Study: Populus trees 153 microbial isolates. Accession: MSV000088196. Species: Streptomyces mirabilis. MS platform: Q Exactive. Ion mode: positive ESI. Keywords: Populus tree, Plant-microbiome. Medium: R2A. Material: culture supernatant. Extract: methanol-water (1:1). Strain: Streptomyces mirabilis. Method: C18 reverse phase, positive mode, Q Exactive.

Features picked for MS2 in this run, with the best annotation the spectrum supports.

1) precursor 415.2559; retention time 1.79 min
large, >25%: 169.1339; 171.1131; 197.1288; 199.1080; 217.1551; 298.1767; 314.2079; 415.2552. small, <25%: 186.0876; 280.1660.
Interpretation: C19H35N4O6+; most likely C19H34N4O6 as [M+H]+. No structure assigned. Class: Polypeptides. Estimated probability 0.99.
Peak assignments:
  m/z 169.1339 C9H17N2O+
  m/z 171.1131 C8H15N2O2+
  m/z 186.0876 C7H12N3O3+
  m/z 197.1288 C10H17N2O2+
  m/z 199.1080 C9H15N2O3+
  m/z 217.1551 C10H21N2O3+
  m/z 280.1660 C14H22N3O3+
  m/z 298.1767 C14H24N3O4+
  m/z 314.2079 C15H28N3O4+
  m/z 415.2552 precursor
Ranked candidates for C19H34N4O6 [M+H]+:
  CC(C)C(NC(=O)C(NC(=O)C1CCCN1C(=O)C(N)C(C)O)C(C)C)C(=O)O (in silico) (18%)
  something else (82%)

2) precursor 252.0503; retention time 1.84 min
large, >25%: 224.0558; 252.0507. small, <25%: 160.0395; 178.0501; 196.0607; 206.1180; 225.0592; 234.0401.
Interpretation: Tentative composition C11H10NO6+. Estimated probability 0.62.
Peak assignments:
  m/z 196.0607 C9H10NO4+
  m/z 224.0558 C10H10NO5+
  m/z 234.0401 C11H8NO5+
  m/z 252.0507 precursor

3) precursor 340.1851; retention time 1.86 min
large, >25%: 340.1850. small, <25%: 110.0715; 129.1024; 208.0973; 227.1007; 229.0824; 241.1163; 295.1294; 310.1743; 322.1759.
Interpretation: C14H27N3NaO5+; most likely C14H27N3O5 as [M+Na]+. No structure assigned. Estimated probability 0.98.
Peak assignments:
  m/z 110.0715 C5H8N3+
  m/z 129.1024 C6H13N2O+
  m/z 208.0973 C11H14NO3+
  m/z 227.1007 C8H16N2NaO4+
  m/z 229.0824 C9H13N2O5+
  m/z 241.1163 C9H18N2NaO4+
  m/z 310.1743 C13H25N3NaO4+
  m/z 340.1850 precursor

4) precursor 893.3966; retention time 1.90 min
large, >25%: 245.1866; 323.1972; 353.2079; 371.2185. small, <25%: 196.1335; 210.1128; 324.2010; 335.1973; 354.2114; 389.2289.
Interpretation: No confident match or formula.

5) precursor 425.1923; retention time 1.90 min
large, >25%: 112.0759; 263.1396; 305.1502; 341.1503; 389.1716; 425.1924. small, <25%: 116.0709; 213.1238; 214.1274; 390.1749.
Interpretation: C20H29N2O8+; most likely C20H28N2O8 as [M+H]+. No structure assigned. Class: Carboxylic acids and derivatives. Estimated probability 0.97.
Peak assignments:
  m/z 112.0759 C6H10NO+
  m/z 116.0709 C5H10NO2+
  m/z 213.1238 C10H17N2O3+
  m/z 263.1396 C14H19N2O3+
  m/z 305.1502 C16H21N2O4+
  m/z 341.1503 C19H21N2O4+
  m/z 389.1716 C20H25N2O6+
  m/z 425.1924 precursor

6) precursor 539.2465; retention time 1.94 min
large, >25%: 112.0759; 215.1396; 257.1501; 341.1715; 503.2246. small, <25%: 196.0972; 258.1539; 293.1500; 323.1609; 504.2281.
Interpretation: C22H39N2O13+; most likely C22H38N2O13 as [M+H]+. No structure assigned. Estimated probability 0.96.
Peak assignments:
  m/z 112.0759 C6H10NO+
  m/z 196.0972 C10H14NO3+
  m/z 215.1396 C10H19N2O3+
  m/z 257.1501 C12H21N2O4+
  m/z 293.1500 C15H21N2O4+
  m/z 341.1715 C16H25N2O6+
  m/z 503.2246 C22H35N2O11+

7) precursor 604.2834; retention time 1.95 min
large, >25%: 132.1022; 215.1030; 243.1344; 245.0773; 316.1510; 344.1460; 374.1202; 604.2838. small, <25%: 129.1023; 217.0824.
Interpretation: C25H42N5O12+; most likely C25H41N5O12 as [M+H]+. No structure assigned. Class: Carboxylic acids and derivatives. Estimated probability 0.99.
Peak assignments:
  m/z 129.1023 C6H13N2O+
  m/z 132.1022 C6H14NO2+
  m/z 215.1030 C9H15N2O4+
  m/z 217.0824 C8H13N2O5+
  m/z 243.1344 C11H19N2O4+
  m/z 245.0773 C9H13N2O6+
  m/z 316.1510 C13H22N3O6+
  m/z 344.1460 C14H22N3O7+
  m/z 374.1202 C14H20N3O9+
  m/z 604.2838 precursor

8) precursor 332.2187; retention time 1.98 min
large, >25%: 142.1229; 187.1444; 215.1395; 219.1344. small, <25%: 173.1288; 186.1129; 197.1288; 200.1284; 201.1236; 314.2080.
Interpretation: C15H30N3O5+; most likely C15H29N3O5 as [M+H]+. No structure assigned. Class: Polypeptides. Estimated probability 0.99.
Peak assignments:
  m/z 142.1229 C8H16NO+
  m/z 173.1288 C8H17N2O2+
  m/z 186.1129 C9H16NO3+
  m/z 187.1444 C9H19N2O2+
  m/z 197.1288 C10H17N2O2+
  m/z 200.1284 C10H18NO3+
  m/z 201.1236 C9H17N2O3+
  m/z 215.1395 C10H19N2O3+
  m/z 219.1344 C9H19N2O4+
  m/z 314.2080 C15H28N3O4+
Ranked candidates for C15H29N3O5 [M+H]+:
  Leu-Thr-Val, CC(C)CC(N)C(=O)NC(C(=O)NC(C(=O)O)C(C)C)C(C)O (18%)
  Ile-Thr-Val, CCC(C)C(N)C(=O)NC(C(=O)NC(C(=O)O)C(C)C)C(C)O (9%)
  something else (73%)

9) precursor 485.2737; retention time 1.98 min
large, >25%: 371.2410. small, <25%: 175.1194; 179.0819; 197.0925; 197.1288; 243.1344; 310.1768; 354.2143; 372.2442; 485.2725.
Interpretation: Unassigned.

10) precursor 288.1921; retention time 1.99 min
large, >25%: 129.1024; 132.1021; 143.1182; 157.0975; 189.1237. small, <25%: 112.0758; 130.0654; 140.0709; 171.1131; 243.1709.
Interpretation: C13H26N3O4+; most likely C13H25N3O4 as [M+H]+. No structure assigned. Class: Polypeptides. Estimated probability 0.98.
Peak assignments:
  m/z 112.0758 C6H10NO+
  m/z 129.1024 C6H13N2O+
  m/z 130.0654 C9H8N+
  m/z 132.1021 C6H14NO2+
  m/z 140.0709 C7H10NO2+
  m/z 143.1182 C7H15N2O+
  m/z 157.0975 C7H13N2O2+
  m/z 171.1131 C8H15N2O2+
  m/z 189.1237 C8H17N2O3+
  m/z 243.1709 C12H23N2O3+
Ranked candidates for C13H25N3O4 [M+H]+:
  Val-Gly-Ile, CCC(C)C(NC(=O)CNC(=O)C(N)C(C)C)C(=O)O (16%)
  Val-Gly-Leu, CC(C)CC(NC(=O)CNC(=O)C(N)C(C)C)C(=O)O (4%)
  something else (80%)

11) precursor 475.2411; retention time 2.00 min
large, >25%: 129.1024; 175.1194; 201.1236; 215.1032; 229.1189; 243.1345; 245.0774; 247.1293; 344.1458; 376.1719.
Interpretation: C20H35N4O9+; most likely C20H34N4O9 as [M+H]+. No structure assigned. Class: Polypeptides. Estimated probability 0.97.
Peak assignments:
  m/z 129.1024 C6H13N2O+
  m/z 175.1194 C6H15N4O2+
  m/z 201.1236 C9H17N2O3+
  m/z 215.1032 C9H15N2O4+
  m/z 229.1189 C10H17N2O4+
  m/z 243.1345 C11H19N2O4+
  m/z 245.0774 C9H13N2O6+
  m/z 247.1293 C10H19N2O5+
  m/z 344.1458 C14H22N3O7+
  m/z 376.1719 C15H26N3O8+

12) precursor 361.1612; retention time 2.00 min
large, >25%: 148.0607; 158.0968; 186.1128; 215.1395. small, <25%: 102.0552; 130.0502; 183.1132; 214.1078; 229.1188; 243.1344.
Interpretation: C15H25N2O8+; most likely C15H24N2O8 as [M+H]+. No structure assigned. Class: Carboxylic acids and derivatives. Estimated probability 0.99.
Peak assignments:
  m/z 102.0552 C4H8NO2+
  m/z 130.0502 C5H8NO3+
  m/z 148.0607 C5H10NO4+
  m/z 158.0968 C11H12N+
  m/z 183.1132 C9H15N2O2+
  m/z 186.1128 C9H16NO3+
  m/z 214.1078 C10H16NO4+
  m/z 215.1395 C10H19N2O3+
  m/z 229.1188 C10H17N2O4+
  m/z 243.1344 C11H19N2O4+

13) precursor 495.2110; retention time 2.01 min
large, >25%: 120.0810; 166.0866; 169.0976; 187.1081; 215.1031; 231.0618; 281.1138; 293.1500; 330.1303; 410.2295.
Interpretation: C22H31N4O9+; most likely C22H30N4O9 as [M+H]+. No structure assigned. Class: Polypeptides. Estimated probability 0.94.
Peak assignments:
  m/z 166.0866 C9H12NO2+
  m/z 169.0976 C8H13N2O2+
  m/z 187.1081 C8H15N2O3+
  m/z 215.1031 C9H15N2O4+
  m/z 231.0618 C8H11N2O6+
  m/z 281.1138 C13H17N2O5+
  m/z 293.1500 C15H21N2O4+
  m/z 330.1303 C13H20N3O7+
Ranked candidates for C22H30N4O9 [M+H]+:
  CC(C)C(N)C(=O)NC(CC(=O)O)C(=O)NC(CC(=O)O)C(=O)NC(Cc1ccccc1)C(=O)O (in silico) (16%)
  something else (84%)

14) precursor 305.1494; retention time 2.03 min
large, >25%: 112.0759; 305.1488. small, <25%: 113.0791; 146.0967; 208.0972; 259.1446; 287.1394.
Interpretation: Composition C16H21N2O4+; not identified further. Class: Carboxylic acids and derivatives. Possibly formed in the source. Estimated probability 0.98.
Peak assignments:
  m/z 112.0759 C6H10NO+
  m/z 208.0972 C11H14NO3+
  m/z 259.1446 C15H19N2O2+
  m/z 287.1394 C16H19N2O3+
  m/z 305.1488 precursor

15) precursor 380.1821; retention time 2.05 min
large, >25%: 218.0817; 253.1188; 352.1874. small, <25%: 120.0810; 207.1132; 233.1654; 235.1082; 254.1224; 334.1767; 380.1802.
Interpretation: C18H26N3O6+; most likely C18H25N3O6 as [M+H]+. No structure assigned. Estimated probability 0.98.
Peak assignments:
  m/z 207.1132 C11H15N2O2+
  m/z 218.0817 C12H12NO3+
  m/z 233.1654 C14H21N2O+
  m/z 235.1082 C12H15N2O3+
  m/z 253.1188 C12H17N2O4+
  m/z 334.1767 C17H24N3O4+
  m/z 352.1874 C17H26N3O5+
  m/z 380.1802 precursor

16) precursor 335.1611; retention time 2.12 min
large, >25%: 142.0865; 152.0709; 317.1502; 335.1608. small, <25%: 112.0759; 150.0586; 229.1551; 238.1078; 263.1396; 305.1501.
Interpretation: C17H23N2O5+; most likely C17H22N2O5 as [M+H]+. No structure assigned. Class: Carboxylic acids and derivatives. Estimated probability 0.97.
Peak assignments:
  m/z 112.0759 C6H10NO+
  m/z 142.0865 C7H12NO2+
  m/z 152.0709 C8H10NO2+
  m/z 238.1078 C12H16NO4+
  m/z 263.1396 C14H19N2O3+
  m/z 305.1501 C16H21N2O4+
  m/z 317.1502 C17H21N2O4+
  m/z 335.1608 precursor

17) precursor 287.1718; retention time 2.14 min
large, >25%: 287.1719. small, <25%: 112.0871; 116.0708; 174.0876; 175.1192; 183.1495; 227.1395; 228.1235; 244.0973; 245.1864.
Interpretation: C12H23N4O4+; most likely C12H22N4O4 as [M+H]+. No structure assigned. Class: Carboxylic acids and derivatives. Estimated probability 0.95.
Peak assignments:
  m/z 112.0871 C5H10N3+
  m/z 116.0708 C5H10NO2+
  m/z 174.0876 C6H12N3O3+
  m/z 175.1192 C6H15N4O2+
  m/z 183.1495 C10H19N2O+
  m/z 227.1395 C11H19N2O3+
  m/z 228.1235 C11H18NO4+
  m/z 287.1719 precursor

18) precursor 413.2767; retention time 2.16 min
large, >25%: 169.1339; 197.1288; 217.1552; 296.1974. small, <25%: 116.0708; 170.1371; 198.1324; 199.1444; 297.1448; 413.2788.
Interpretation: C20H37N4O5+; most likely C20H36N4O5 as [M+H]+. No structure assigned. Class: Polypeptides. Estimated probability 0.99.
Peak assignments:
  m/z 116.0708 C5H10NO2+
  m/z 169.1339 C9H17N2O+
  m/z 197.1288 C10H17N2O2+
  m/z 199.1444 C10H19N2O2+
  m/z 217.1552 C10H21N2O3+
  m/z 296.1974 C15H26N3O3+
  m/z 297.1448 C14H21N2O5+
  m/z 413.2788 precursor
Ranked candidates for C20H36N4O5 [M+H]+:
  CC(C)C(NC(=O)C(NC(=O)C(NC(=O)C1CCCN1)C(C)C)C(C)C)C(=O)O (in silico) (19%)
  something else (81%)

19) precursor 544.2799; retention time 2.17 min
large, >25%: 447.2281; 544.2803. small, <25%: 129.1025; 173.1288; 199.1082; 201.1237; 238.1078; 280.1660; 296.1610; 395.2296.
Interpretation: C24H42N5O7S+; most likely C24H41N5O7S as [M+H]+. No structure assigned. Class: Polypeptides. Estimated probability 0.97.
Peak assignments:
  m/z 129.1025 C6H13N2O+
  m/z 173.1288 C8H17N2O2+
  m/z 199.1082 C9H15N2O3+
  m/z 201.1237 C9H17N2O3+
  m/z 238.1078 C12H16NO4+
  m/z 280.1660 C14H22N3O3+
  m/z 296.1610 C14H22N3O4+
  m/z 395.2296 C19H31N4O5+
  m/z 447.2281 C19H35N4O6S+
  m/z 544.2803 precursor
Ranked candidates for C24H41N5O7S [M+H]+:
  CSCCC(NC(=O)C(NC(=O)C(NC(=O)C1CCCN1C(=O)C1CCCN1)C(C)O)C(C)C)C(=O)O (in silico) (17%)
  something else (83%)

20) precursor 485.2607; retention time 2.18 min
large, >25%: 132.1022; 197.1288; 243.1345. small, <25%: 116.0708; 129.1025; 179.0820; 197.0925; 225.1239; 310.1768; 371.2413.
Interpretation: Composition C22H37N4O8+; not identified further. Estimated probability 0.98.
Peak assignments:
  m/z 116.0708 C5H10NO2+
  m/z 129.1025 C6H13N2O+
  m/z 132.1022 C6H14NO2+
  m/z 179.0820 C9H11N2O2+
  m/z 197.0925 C9H13N2O3+
  m/z 197.1288 C10H17N2O2+
  m/z 225.1239 C11H17N2O3+
  m/z 243.1345 C11H19N2O4+
  m/z 310.1768 C15H24N3O4+
  m/z 371.2413 C18H33N3O5+•

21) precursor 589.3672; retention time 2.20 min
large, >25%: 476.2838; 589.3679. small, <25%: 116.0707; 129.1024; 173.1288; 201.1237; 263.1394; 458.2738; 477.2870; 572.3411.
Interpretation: C25H49N8O8+; most likely C25H48N8O8 as [M+H]+. No structure assigned. Estimated probability 0.95.
Peak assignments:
  m/z 116.0707 C5H10NO2+
  m/z 129.1024 C6H13N2O+
  m/z 173.1288 C8H17N2O2+
  m/z 201.1237 C9H17N2O3+
  m/z 263.1394 C14H19N2O3+
  m/z 476.2838 C19H38N7O7+
  m/z 572.3411 C25H46N7O8+
  m/z 589.3679 precursor

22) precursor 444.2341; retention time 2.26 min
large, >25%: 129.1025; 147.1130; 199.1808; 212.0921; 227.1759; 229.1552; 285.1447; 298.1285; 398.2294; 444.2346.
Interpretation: C20H34N3O8+; most likely C20H33N3O8 as [M+H]+. No structure assigned. Estimated probability 0.72.
Peak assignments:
  m/z 129.1025 C6H13N2O+
  m/z 147.1130 C6H15N2O2+
  m/z 199.1808 C11H23N2O+
  m/z 212.0921 C10H14NO4+
  m/z 227.1759 C12H23N2O2+
  m/z 229.1552 C11H21N2O3+
  m/z 285.1447 C13H21N2O5+
  m/z 298.1285 C14H20NO6+
  m/z 398.2294 C19H32N3O6+
  m/z 444.2346 precursor

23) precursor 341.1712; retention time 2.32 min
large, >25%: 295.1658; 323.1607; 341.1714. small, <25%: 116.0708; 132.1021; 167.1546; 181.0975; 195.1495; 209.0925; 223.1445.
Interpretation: C16H25N2O6+; most likely C16H24N2O6 as [M+H]+. No structure assigned. Estimated probability 0.78.
Peak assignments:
  m/z 116.0708 C5H10NO2+
  m/z 132.1021 C6H14NO2+
  m/z 167.1546 C10H19N2+
  m/z 181.0975 C9H13N2O2+
  m/z 195.1495 C11H19N2O+
  m/z 209.0925 C10H13N2O3+
  m/z 223.1445 C12H19N2O2+
  m/z 295.1658 C15H23N2O4+
  m/z 323.1607 C16H23N2O5+
  m/z 341.1714 precursor

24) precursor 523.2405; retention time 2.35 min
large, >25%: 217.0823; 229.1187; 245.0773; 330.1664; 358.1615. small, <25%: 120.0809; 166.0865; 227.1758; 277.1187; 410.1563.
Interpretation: C24H35N4O9+; most likely C24H34N4O9 as [M+H]+. No structure assigned. Estimated probability 0.98.
Peak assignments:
  m/z 166.0865 C9H12NO2+
  m/z 217.0823 C8H13N2O5+
  m/z 227.1758 C12H23N2O2+
  m/z 229.1187 C10H17N2O4+
  m/z 245.0773 C9H13N2O6+
  m/z 277.1187 C14H17N2O4+
  m/z 330.1664 C14H24N3O6+
  m/z 358.1615 C15H24N3O7+
  m/z 410.1563 C18H24N3O8+

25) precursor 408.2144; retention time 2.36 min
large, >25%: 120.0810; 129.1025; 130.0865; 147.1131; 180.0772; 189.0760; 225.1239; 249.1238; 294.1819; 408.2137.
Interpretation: C20H30N3O6+; most likely C20H29N3O6 as [M+H]+. No structure assigned. Class: Carboxylic acids and derivatives. Estimated probability 0.90.
Peak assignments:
  m/z 129.1025 C6H13N2O+
  m/z 130.0865 C6H12NO2+
  m/z 147.1131 C6H15N2O2+
  m/z 180.0772 C8H10N3O2+
  m/z 189.0760 C8H13O5+
  m/z 225.1239 C11H17N2O3+
  m/z 249.1238 C13H17N2O3+
  m/z 294.1819 C15H24N3O3+
  m/z 408.2137 precursor

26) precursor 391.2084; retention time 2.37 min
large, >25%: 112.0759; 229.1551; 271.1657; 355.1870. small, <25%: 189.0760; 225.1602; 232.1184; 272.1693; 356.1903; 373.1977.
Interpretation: C17H31N2O8+; most likely C17H30N2O8 as [M+H]+. No structure assigned. Class: Carboxylic acids and derivatives. Estimated probability 0.92.
Peak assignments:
  m/z 112.0759 C6H10NO+
  m/z 189.0760 C8H13O5+
  m/z 225.1602 C12H21N2O2+
  m/z 229.1551 C11H21N2O3+
  m/z 232.1184 C10H18NO5+
  m/z 271.1657 C13H23N2O4+
  m/z 355.1870 C17H27N2O6+
  m/z 373.1977 C17H29N2O7+

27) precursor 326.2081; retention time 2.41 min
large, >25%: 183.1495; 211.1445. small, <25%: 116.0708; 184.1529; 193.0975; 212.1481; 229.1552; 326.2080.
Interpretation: C16H28N3O4+; most likely C16H27N3O4 as [M+H]+. No structure assigned. Estimated probability 0.99.
Peak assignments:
  m/z 116.0708 C5H10NO2+
  m/z 183.1495 C10H19N2O+
  m/z 211.1445 C11H19N2O2+
  m/z 229.1552 C11H21N2O3+
  m/z 326.2080 precursor
Ranked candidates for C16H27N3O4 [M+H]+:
  Pro-Ile-Pro, CCC(C)C(NC(=O)C1CCCN1)C(=O)N1CCCC1C(=O)O (47%)
  Pro-Leu-Pro, CC(C)CC(NC(=O)C1CCCN1)C(=O)N1CCCC1C(=O)O (14%)
  something else (39%)

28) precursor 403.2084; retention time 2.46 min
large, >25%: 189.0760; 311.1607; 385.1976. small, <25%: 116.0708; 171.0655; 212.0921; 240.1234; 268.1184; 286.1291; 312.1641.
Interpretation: C18H31N2O8+; most likely C18H30N2O8 as [M+H]+. No structure assigned. Class: Carboxylic acids and derivatives. Estimated probability 0.97.
Peak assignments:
  m/z 116.0708 C5H10NO2+
  m/z 171.0655 C8H11O4+
  m/z 189.0760 C8H13O5+
  m/z 212.0921 C10H14NO4+
  m/z 240.1234 C12H18NO4+
  m/z 268.1184 C13H18NO5+
  m/z 286.1291 C13H20NO6+
  m/z 311.1607 C15H23N2O5+
  m/z 385.1976 C18H29N2O7+

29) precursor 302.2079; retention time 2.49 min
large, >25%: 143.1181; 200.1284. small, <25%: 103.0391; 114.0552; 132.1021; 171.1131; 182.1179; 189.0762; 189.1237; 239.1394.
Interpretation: C14H28N3O4+; most likely C14H27N3O4 as [M+H]+. No structure assigned. Estimated probability 0.91.
Peak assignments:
  m/z 103.0391 C4H7O3+
  m/z 114.0552 C5H8NO2+
  m/z 132.1021 C6H14NO2+
  m/z 143.1181 C7H15N2O+
  m/z 171.1131 C8H15N2O2+
  m/z 182.1179 C10H16NO2+
  m/z 189.1237 C8H17N2O3+
  m/z 200.1284 C10H18NO3+
  m/z 239.1394 C12H19N2O3+
Ranked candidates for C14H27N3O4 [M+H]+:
  Gly-Leu-Leu, CC(C)CC(NC(=O)C(CC(C)C)NC(=O)CN)C(=O)O (7%)
  Gly-Leu-Ile, CCC(C)C(NC(=O)C(CC(C)C)NC(=O)CN)C(=O)O (6%)
  CC(C)CC(N)C(=O)NCC(=O)NC(CC(C)C)C(=O)O (5%)
  something else (82%)

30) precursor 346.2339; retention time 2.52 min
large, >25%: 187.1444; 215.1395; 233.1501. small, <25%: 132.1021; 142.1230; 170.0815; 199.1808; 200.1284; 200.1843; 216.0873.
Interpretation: C16H32N3O5+; most likely C16H31N3O5 as [M+H]+. No structure assigned. Estimated probability 0.97.
Peak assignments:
  m/z 132.1021 C6H14NO2+
  m/z 142.1230 C8H16NO+
  m/z 170.0815 C8H12NO3+
  m/z 187.1444 C9H19N2O2+
  m/z 199.1808 C11H23N2O+
  m/z 200.1284 C10H18NO3+
  m/z 215.1395 C10H19N2O3+
  m/z 216.0873 C9H14NO5+
  m/z 233.1501 C10H21N2O4+

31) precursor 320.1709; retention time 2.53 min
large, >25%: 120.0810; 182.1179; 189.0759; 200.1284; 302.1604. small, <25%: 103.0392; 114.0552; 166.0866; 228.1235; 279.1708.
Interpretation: C14H26NO7+; most likely C14H25NO7 as [M+H]+. No structure assigned. Class: Carboxylic acids and derivatives. Estimated probability 0.97.
Peak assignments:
  m/z 103.0392 C4H7O3+
  m/z 114.0552 C5H8NO2+
  m/z 166.0866 C9H12NO2+
  m/z 182.1179 C10H16NO2+
  m/z 189.0759 C8H13O5+
  m/z 200.1284 C10H18NO3+
  m/z 228.1235 C11H18NO4+
  m/z 302.1604 C14H24NO6+

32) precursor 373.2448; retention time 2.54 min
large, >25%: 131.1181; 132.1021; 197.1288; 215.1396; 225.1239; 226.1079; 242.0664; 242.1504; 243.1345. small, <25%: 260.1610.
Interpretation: C17H33N4O5+; most likely C17H32N4O5 as [M+H]+. No structure assigned. Estimated probability 1.00.
Peak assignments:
  m/z 131.1181 C6H15N2O+
  m/z 132.1021 C6H14NO2+
  m/z 197.1288 C10H17N2O2+
  m/z 215.1396 C10H19N2O3+
  m/z 225.1239 C11H17N2O3+
  m/z 226.1079 C11H16NO4+
  m/z 242.1504 C11H20N3O3+
  m/z 243.1345 C11H19N2O4+
  m/z 260.1610 C11H22N3O4+

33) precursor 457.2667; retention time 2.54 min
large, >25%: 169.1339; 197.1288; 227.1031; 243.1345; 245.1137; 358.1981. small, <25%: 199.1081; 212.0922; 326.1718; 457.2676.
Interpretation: C21H37N4O7+; most likely C21H36N4O7 as [M+H]+. No structure assigned. Estimated probability 0.97.
Peak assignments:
  m/z 169.1339 C9H17N2O+
  m/z 197.1288 C10H17N2O2+
  m/z 199.1081 C9H15N2O3+
  m/z 212.0922 C10H14NO4+
  m/z 227.1031 C10H15N2O4+
  m/z 243.1345 C11H19N2O4+
  m/z 245.1137 C10H17N2O5+
  m/z 326.1718 C15H24N3O5+
  m/z 358.1981 C16H28N3O6+
  m/z 457.2676 precursor

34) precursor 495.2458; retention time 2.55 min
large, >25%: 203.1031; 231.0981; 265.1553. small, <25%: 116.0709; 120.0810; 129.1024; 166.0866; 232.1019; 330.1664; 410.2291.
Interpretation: C23H35N4O8+; most likely C23H34N4O8 as [M+H]+. No structure assigned. Estimated probability 0.96.
Peak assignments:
  m/z 116.0709 C5H10NO2+
  m/z 129.1024 C6H13N2O+
  m/z 166.0866 C9H12NO2+
  m/z 203.1031 C8H15N2O4+
  m/z 231.0981 C9H15N2O5+
  m/z 265.1553 C14H21N2O3+
  m/z 330.1664 C14H24N3O6+
  m/z 410.2291 C20H32N3O6+
Ranked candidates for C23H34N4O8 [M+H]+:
  CC(C)C(NC(=O)C(CCC(=O)O)NC(=O)C(N)C(C)O)C(=O)NC(Cc1ccccc1)C(=O)O (in silico) (17%)
  something else (83%)

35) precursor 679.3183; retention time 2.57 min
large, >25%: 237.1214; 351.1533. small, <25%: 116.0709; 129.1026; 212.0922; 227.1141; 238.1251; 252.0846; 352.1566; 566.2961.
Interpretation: No annotation.

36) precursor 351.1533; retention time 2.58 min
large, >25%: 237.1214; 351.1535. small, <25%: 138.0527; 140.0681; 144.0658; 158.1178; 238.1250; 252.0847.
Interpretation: C15H24N2NaO6+; most likely C15H24N2O6 as [M+Na]+. No structure assigned. Class: Carboxylic acids and derivatives. Estimated probability 0.99.
Peak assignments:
  m/z 138.0527 C5H9NNaO2+
  m/z 237.1214 C10H18N2NaO3+
  m/z 252.0847 C10H15NNaO5+
  m/z 351.1535 precursor

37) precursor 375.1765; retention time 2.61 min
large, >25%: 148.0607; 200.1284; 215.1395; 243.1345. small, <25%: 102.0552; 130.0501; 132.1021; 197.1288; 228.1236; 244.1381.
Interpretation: C16H27N2O8+; most likely C16H26N2O8 as [M+H]+. No structure assigned. Class: Carboxylic acids and derivatives. Estimated probability 0.98.
Peak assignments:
  m/z 102.0552 C4H8NO2+
  m/z 130.0501 C5H8NO3+
  m/z 132.1021 C6H14NO2+
  m/z 148.0607 C5H10NO4+
  m/z 197.1288 C10H17N2O2+
  m/z 200.1284 C10H18NO3+
  m/z 215.1395 C10H19N2O3+
  m/z 228.1236 C11H18NO4+
  m/z 243.1345 C11H19N2O4+

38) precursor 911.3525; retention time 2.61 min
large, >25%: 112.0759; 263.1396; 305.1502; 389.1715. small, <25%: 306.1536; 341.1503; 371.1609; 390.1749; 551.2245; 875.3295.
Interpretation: No confident match or formula.
